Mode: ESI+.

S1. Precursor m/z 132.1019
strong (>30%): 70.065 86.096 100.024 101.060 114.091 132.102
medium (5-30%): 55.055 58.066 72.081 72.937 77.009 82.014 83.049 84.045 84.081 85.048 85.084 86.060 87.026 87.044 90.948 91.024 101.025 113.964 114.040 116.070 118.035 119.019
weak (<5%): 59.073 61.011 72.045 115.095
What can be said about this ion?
Fragments: 114.091 C6H12NO+, 86.096 C5H12N+. Ion C6H14NO2+, likely [M+H]+ of C6H13NO2; structure open. Estimated probability 0.91. RT 0.3 min.
Structure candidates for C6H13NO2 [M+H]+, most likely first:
5-(methylamino)pentanoic acid, CNCCCCC(=O)O 0.23
none of these 0.77

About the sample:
Species: Rattus norvegicus
Mass spectrometer: Q Exactive
Preparation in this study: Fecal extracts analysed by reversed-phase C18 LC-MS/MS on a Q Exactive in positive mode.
Material: feces
Treatment: prebiotic diet
Project: ONR Primary - Rat - fecal
